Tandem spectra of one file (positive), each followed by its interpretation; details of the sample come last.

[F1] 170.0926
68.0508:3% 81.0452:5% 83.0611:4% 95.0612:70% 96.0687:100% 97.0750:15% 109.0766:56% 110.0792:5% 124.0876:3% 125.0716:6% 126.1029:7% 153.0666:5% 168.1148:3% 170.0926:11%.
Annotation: Neutral formula C7H11N3O2 ([M+H]+); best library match 3-methylhistidine, SMILES Cn1cncc1CC(N)C(=O)O. Belongs to Carboxylic acids and derivatives. Retention 13 s.
Assigned peaks: 170.0926 C7H12N3O2+ (precursor) | 153.0666 C7H9N2O2+ | 126.1029 C6H12N3+ | 125.0716 C6H9N2O+ | 109.0766 C6H9N2+ | 95.0612 C5H7N2+ | 83.0611 C4H7N2+ | 81.0452 C4H5N2+

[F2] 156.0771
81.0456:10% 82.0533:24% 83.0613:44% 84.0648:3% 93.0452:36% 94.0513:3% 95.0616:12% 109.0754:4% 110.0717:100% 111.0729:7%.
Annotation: histidine, C6H9N3O2, [M+H]+, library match (level 2). SMILES NC(Cc1cnc[nH]1)C(=O)O. Belongs to Organic acids and derivatives > Carboxylic acids and derivatives. Retention 13 s.
Assigned peaks: 110.0717 C5H8N3+ histidine immonium | 95.0616 C5H7N2+ | 93.0452 C5H5N2+ | 83.0613 C4H7N2+ | 81.0456 C4H5N2+

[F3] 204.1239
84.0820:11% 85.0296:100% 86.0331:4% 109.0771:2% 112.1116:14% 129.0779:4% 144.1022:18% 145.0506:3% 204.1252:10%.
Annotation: Ion formula C9H18NO4+; adduct and structure open. Estimated probability 1.00. Retention 16 s.
Assigned peaks: 204.1252 C9H18NO4+ (precursor) | 144.1022 C7H14NO2+ | 112.1116 C7H14N+ | 85.0296 C4H5O2+ | 84.0820 C5H10N+

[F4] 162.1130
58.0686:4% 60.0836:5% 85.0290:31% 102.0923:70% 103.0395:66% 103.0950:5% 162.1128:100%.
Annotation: Ion formula C7H16NO3+; adduct and structure open. Estimated probability 1.00. Retention 17 s.
Assigned peaks: 162.1128 C7H16NO3+ (precursor) | 103.0395 C4H7O3+ | 102.0923 C5H12NO+ | 85.0290 C4H5O2+

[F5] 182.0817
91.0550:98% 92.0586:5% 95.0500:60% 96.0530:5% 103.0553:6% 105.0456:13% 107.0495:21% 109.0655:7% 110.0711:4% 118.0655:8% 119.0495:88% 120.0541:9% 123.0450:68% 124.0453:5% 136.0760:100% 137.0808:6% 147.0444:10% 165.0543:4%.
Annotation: [M+H]+, C9H11NO3, NC(Cc1ccc(O)cc1)C(=O)O, Tyrosine [level 2]. (Organic acids and derivatives > Carboxylic acids and derivatives). Retention 23 s.
Assigned peaks: 165.0543 C9H9O3+ | 147.0444 C9H7O2+ | 136.0760 C8H10NO+ tyrosine immonium | 123.0450 C7H7O2+ | 119.0495 C8H7O+ | 118.0655 C8H8N+ | 109.0655 C7H9O+ | 107.0495 C7H7O+ hydroxybenzyl | 103.0553 C8H7+ | 95.0500 C6H7O+ | 91.0550 C7H7+ benzyl/tropylium

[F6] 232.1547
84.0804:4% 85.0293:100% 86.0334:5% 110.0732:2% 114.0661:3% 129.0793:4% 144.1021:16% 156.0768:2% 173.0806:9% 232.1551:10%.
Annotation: Lipid: CAR 4:0 (C11H21NO4, [M+H]+). Retention 32 s.
Assigned peaks: 232.1551 C11H22NO4+ (precursor) | 173.0806 C8H13O4+ | 144.1021 C7H14NO2+ | 85.0293 C4H5O2+

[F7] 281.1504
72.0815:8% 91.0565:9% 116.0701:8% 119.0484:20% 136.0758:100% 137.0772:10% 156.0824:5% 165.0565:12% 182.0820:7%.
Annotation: Putatively Tyrosyl-Valine (C14H20N2O4, [M+H]+): c1cc(CC(N)C(=O)NC(C(=O)O)C(C)C)ccc1O. Retention 38 s.
Assigned peaks: 182.0820 C9H12NO3+ | 136.0758 C8H10NO+ tyrosine immonium | 116.0701 C5H10NO2+ | 72.0815 C4H10N+ valine immonium

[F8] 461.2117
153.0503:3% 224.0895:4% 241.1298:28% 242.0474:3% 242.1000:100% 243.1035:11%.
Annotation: Ion formula C18H34N2NaO10+; adduct and structure open. Estimated probability 0.97. Retention 39 s.
Assigned peaks: 242.1000 C9H17NNaO5+ | 241.1298 C9H21O7+ | 224.0895 C9H15NNaO4+

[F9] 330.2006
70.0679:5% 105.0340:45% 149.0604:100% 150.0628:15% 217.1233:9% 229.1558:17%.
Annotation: Unknown. Retention 72 s.

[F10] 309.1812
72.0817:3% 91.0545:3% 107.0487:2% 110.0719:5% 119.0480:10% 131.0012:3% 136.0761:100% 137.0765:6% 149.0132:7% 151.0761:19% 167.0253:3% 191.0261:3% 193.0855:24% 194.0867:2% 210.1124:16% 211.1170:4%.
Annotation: Ion C16H25N2O4+, likely [M+H]+ of C16H24N2O4; structure open. Likely class: Carboxylic acids and derivatives. Estimated probability 0.98. Retention 214 s.
Ranked candidates for C16H24N2O4 [M+H]+: CCOC(=O)C(Cc1ccc(O)cc1)NC(=O)C(N)C(C)C (in silico) (20%) | not listed (80%)
Assigned peaks: 210.1124 C11H16NO3+ | 193.0855 C11H13O3+ | 151.0761 C9H11O2+ | 136.0761 C8H10NO+

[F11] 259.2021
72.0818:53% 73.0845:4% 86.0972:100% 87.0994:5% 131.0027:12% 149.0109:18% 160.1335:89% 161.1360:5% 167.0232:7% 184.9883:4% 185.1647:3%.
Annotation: Ion C13H27N2O3+, likely [M+H]+ of C13H26N2O3; structure open. Estimated probability 0.98. Retention 238 s.
Ranked candidates for C13H26N2O3 [M+H]+: CCOC(=O)C(NC(=O)C(N)C(C)C)C(C)CC (in silico) (13%) | not listed (87%)
Assigned peaks: 160.1335 C8H18NO2+ | 86.0972 C5H12N+ | 72.0818 C4H10N+

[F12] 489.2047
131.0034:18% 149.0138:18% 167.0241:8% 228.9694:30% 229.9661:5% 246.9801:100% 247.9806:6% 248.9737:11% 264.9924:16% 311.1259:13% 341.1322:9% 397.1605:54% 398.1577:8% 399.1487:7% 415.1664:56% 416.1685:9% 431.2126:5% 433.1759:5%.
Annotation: No confident match or formula. Retention 386 s.

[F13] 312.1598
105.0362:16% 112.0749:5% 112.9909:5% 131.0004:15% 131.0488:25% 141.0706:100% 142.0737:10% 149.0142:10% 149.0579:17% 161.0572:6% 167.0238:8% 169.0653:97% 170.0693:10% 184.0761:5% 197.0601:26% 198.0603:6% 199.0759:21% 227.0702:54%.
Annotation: Ion formula C19H22NO3+; adduct and structure open. Likely class: Benzodioxoles. Estimated probability 1.00. Retention 395 s.
Assigned peaks: 227.0702 C14H11O3+ | 199.0759 C13H11O2+ | 197.0601 C13H9O2+ | 184.0761 C12H10NO+ | 169.0653 C12H9O+ | 141.0706 C11H9+ | 131.0488 C9H7O+

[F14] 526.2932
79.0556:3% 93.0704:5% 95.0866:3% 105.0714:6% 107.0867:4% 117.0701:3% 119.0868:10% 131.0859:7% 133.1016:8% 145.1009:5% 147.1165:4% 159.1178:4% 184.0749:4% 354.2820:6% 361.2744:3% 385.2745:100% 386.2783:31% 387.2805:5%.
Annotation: Level 3: LPE 22:6 | C27H44NO7P | [M+H]+. Retention 403 s.
Assigned peaks: 385.2745 C25H37O3+ | 354.2820 C24H36NO+ | 159.1178 C12H15+ | 145.1009 C11H13+ | 133.1016 C10H13+ | 131.0859 C10H11+ | 119.0868 C9H11+ | 93.0704 C7H9+

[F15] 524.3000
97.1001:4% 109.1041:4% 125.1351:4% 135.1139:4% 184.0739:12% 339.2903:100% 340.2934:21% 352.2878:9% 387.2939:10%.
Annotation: Ion C24H47NO9P+, likely [M+H]+ of C24H46NO9P; structure open. Likely class: Glycerophospholipids. Estimated probability 0.98. Retention 416 s.
Assigned peaks: 352.2878 C21H38NO3+ | 339.2903 C21H39O3+ | 184.0739 C5H15NO4P+

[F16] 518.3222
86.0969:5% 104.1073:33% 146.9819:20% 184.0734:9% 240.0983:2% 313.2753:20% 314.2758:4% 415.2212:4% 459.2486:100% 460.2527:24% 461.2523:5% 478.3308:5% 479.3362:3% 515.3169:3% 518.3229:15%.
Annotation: [M+Na]+ of C24H50NO7P. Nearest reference: LPC 16:0; the fit is partial. Class: lysophosphatidylcholine. Retention 422 s.
Assigned peaks: 518.3229 C24H50NNaO7P+ (precursor) | 459.2486 C21H41NaO7P+ | 415.2212 C19H37NaO6P+ | 313.2753 C19H37O3+ | 146.9819 C2H5NaO4P+ | 104.1073 C5H14NO+ | 86.0969 C5H12N+

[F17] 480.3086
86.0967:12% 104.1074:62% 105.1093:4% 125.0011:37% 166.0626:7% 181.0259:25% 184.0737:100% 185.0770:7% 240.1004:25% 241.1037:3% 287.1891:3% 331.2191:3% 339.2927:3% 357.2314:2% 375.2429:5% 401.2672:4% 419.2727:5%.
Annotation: Lipid: LPC 15:1 (C23H46NO7P, [M+H]+). Retention 431 s.
Assigned peaks: 240.1004 C8H19NO5P+ | 184.0737 C5H15NO4P+ | 181.0259 C5H10O5P+ | 166.0626 C5H13NO3P+ | 125.0011 C2H6O4P+ | 104.1074 C5H14NO+ | 86.0967 C5H12N+

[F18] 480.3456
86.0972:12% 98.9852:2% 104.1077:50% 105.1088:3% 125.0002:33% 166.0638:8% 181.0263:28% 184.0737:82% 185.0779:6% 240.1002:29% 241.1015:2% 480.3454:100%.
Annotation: Ion formula C24H51NO6P+; adduct and structure open. Likely class: Glycerophospholipids. Estimated probability 1.00. Retention 432 s.
Assigned peaks: 480.3454 C24H51NO6P+ (precursor) | 240.1002 C8H19NO5P+ | 184.0737 C5H15NO4P+ | 181.0263 C5H10O5P+ | 166.0638 C5H13NO3P+ | 125.0002 C2H6O4P+ | 104.1077 C5H14NO+ | 86.0972 C5H12N+

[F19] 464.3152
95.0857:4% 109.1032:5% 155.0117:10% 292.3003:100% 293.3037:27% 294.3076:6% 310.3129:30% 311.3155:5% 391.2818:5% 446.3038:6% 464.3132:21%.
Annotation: Ion C23H47NO6P+, likely [M+H]+ of C23H46NO6P; structure open. Likely class: Glycerophospholipids. Estimated probability 0.99. Retention 438 s.
Ranked candidates for C23H46NO6P [M+H]+: CCCCCC=CCC=CCCCCCCCCNCCOP(=O)(O)OCC(O)CO (in silico) (14%) | not listed (86%)
Assigned peaks: 464.3132 C23H47NO6P+ (precursor) | 446.3038 C23H45NO5P+ | 310.3129 C20H40NO+ | 292.3003 C20H38N+ | 155.0117 C3H8O5P+ | 95.0857 C7H11+

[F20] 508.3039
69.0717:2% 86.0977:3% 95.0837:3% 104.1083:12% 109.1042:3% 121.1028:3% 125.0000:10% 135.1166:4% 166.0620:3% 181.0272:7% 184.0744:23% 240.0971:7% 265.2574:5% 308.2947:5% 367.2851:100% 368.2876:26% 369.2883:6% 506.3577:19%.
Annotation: Ion formula C24H47NO8P+; adduct and structure open. Estimated probability 1.00. Retention 442 s.
Assigned peaks: 367.2851 C22H39O4+ | 308.2947 C20H38NO+ | 184.0744 C5H15NO4P+ | 181.0272 C5H10O5P+ | 135.1166 C10H15+ | 125.0000 C2H6O4P+ | 104.1083 C5H14NO+

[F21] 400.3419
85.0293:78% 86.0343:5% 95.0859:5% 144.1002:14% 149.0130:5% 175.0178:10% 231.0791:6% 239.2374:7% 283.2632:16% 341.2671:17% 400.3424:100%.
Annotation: Ion formula C23H46NO4+; adduct and structure open. Likely class: Fatty Acyls. Estimated probability 1.00. Retention 443 s.
Assigned peaks: 400.3424 C23H46NO4+ (precursor) | 283.2632 C18H35O2+ | 239.2374 C16H31O+ | 95.0859 C7H11+ | 85.0293 C4H5O2+

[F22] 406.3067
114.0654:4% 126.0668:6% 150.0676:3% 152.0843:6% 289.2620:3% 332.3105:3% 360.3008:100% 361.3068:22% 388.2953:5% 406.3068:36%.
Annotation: Ion C23H40N3O3+, likely [M+H]+ of C23H39N3O3; structure open. Estimated probability 0.92. Retention 460 s.
Assigned peaks: 406.3068 C23H40N3O3+ (precursor) | 388.2953 C23H38N3O2+ | 360.3008 C22H38N3O+ | 126.0668 C5H8N3O+

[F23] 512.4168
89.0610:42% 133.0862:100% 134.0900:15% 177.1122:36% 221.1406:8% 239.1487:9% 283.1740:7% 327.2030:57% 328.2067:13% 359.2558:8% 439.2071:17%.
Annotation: Ion C26H58NO8+, likely [M+NH4]+ of C26H54O8; structure open. Likely class: Organooxygen compounds. Estimated probability 0.93. Retention 465 s.
Ranked candidates for C26H54O8 [M+NH4]+: Dodecylheptaglycol, CCCCCCCCCCCCOCCOCCOCCOCCOCCOCCOCCO (38%) | CCCCCCCCCCC(C)OCCOCCOCCOCCOCCOCCOCCO (in silico) (4%) | CCCCCCCC(CCCC)OCCOCCOCCOCCOCCOCCOCCO (4%) | not listed (54%)
Assigned peaks: 327.2030 C14H31O8+ | 239.1487 C10H23O6+ | 177.1122 C8H17O4+ | 133.0862 C6H13O3+ | 89.0610 C4H9O2+

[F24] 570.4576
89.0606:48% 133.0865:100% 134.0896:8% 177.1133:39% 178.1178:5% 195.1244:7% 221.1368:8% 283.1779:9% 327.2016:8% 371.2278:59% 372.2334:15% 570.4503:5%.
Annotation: Ion C29H64NO9+, likely [M+NH4]+ of C29H60O9; structure open. Estimated probability 0.95. Retention 487 s.
Ranked candidates for C29H60O9 [M+NH4]+: CCCCCCCCCCCC(C)OCCOCCOCCOCCOCCOCCOCCOCCO (26%) | CCCCCCCCCCCCCOCCOCCOCCOCCOCCOCCOCCOCCO (14%) | CCCCCCCCCCC(CC)OCCOCCOCCOCCOCCOCCOCCOCCO (in silico) (4%) | CCCCCCC(CCCCCC)OCCOCCOCCOCCOCCOCCOCCOCCO (in silico) (3%) | not listed (53%)
Assigned peaks: 371.2278 C16H35O9+ | 327.2016 C14H31O8+ | 195.1244 C8H19O5+ | 177.1133 C8H17O4+ | 133.0865 C6H13O3+ | 89.0606 C4H9O2+

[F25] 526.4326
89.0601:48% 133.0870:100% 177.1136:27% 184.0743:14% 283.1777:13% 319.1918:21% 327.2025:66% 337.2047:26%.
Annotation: Ion C27H60NO8+, likely [M+NH4]+ of C27H56O8; structure open. Likely class: Organooxygen compounds. Estimated probability 0.95. Retention 489 s.
Ranked candidates for C27H56O8 [M+NH4]+: CCCCCCCCCCCCCOCCOCCOCCOCCOCCOCCOCCO (19%) | CCCCCCCCCCCC(C)OCCOCCOCCOCCOCCOCCOCCO (in silico) (10%) | not listed (71%)
Assigned peaks: 327.2025 C14H31O8+ | 283.1777 C12H27O7+ | 184.0743 C9H12O4+•

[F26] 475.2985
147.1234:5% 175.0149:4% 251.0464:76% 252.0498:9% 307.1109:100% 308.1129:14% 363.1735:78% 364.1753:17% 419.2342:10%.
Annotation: Ion C28H44O4P+, likely [M+H]+ of C28H43O4P; structure open. Likely class: Organic phosphoric acids and derivatives. Estimated probability 0.90. Retention 500 s.
Ranked candidates for C28H43O4P [M+H]+: bis(2,4-ditert-butylphenyl) hydrogen phosphate, CC(C)(C)c1ccc(OP(=O)(O)Oc2ccc(C(C)(C)C)cc2C(C)(C)C)c(C(C)(C)C)c1 (30%) | bis(2,6-ditert-butylphenyl) hydrogen phosphate, CC(C)(C)c1cccc(C(C)(C)C)c1OP(=O)(O)Oc1c(C(C)(C)C)cccc1C(C)(C)C (7%) | CC(C)(C)CC(C)(C)c1ccc(OP(=O)(O)Oc2ccc(C(C)(C)CC(C)(C)C)cc2)cc1 (4%) | bis(3,5-ditert-butylphenyl) hydrogen phosphate, CC(C)(C)c1cc(OP(=O)(O)Oc2cc(C(C)(C)C)cc(C(C)(C)C)c2)cc(C(C)(C)C)c1 (3%) | not listed (56%)
Assigned peaks: 419.2342 C24H36O4P+ | 363.1735 C20H28O4P+ | 307.1109 C16H20O4P+ | 251.0464 C12H12O4P+ | 175.0149 C6H8O4P+

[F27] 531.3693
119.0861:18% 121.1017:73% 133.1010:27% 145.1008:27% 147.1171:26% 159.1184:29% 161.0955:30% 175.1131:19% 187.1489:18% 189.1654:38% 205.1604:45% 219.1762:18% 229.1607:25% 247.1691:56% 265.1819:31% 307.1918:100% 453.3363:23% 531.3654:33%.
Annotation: Ion formula C32H51O6+; adduct and structure open. Estimated probability 0.94. Retention 520 s.
Assigned peaks: 531.3654 C32H51O6+ (precursor) | 453.3363 C30H45O3+ | 307.1918 C18H27O4+ | 265.1819 C16H25O3+ | 247.1691 C16H23O2+ | 229.1607 C16H21O+ | 219.1762 C15H23O+ | 205.1604 C14H21O+ | 189.1654 C14H21+ | 187.1489 C14H19+ | 175.1131 C12H15O+ | 147.1171 C11H15+ | 145.1008 C11H13+ | 133.1010 C10H13+ | 121.1017 C9H13+ | 119.0861 C9H11+

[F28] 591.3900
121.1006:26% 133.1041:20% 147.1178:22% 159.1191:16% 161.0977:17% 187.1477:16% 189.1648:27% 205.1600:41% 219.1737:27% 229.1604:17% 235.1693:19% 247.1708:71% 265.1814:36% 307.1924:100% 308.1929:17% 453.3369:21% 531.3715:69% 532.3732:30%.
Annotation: Ion formula C34H55O8+; adduct and structure open. Estimated probability 0.94. Retention 520 s.
Assigned peaks: 531.3715 C32H51O6+ | 453.3369 C30H45O3+ | 307.1924 C18H27O4+ | 265.1814 C16H25O3+ | 247.1708 C16H23O2+ | 235.1693 C15H23O2+ | 229.1604 C16H21O+ | 219.1737 C15H23O+ | 205.1600 C14H21O+ | 189.1648 C14H21+ | 187.1477 C14H19+ | 147.1178 C11H15+ | 121.1006 C9H13+

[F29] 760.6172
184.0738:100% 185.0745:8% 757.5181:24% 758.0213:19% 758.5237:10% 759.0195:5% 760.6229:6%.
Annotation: [M+H]+ of PC O-35:1, C43H86NO7P. Estimated probability 0.92. Retention 597 s.
Assigned peaks: 760.6229 C43H87NO7P+ (precursor) | 184.0738 C5H15NO4P+

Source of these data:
Source given for the study: food metagenome
Instrument: maXis
Sample: treatment: raw; method: C18 RP-UHPLC, positive polarity, Bruker maXis Impact; extract: ethanol; material: chicken (breast) raw
Dataset: GFOP - Food - Plate5 meat
Keywords: Global FoodOmics, food, metabolome, meat, raw, microbiome
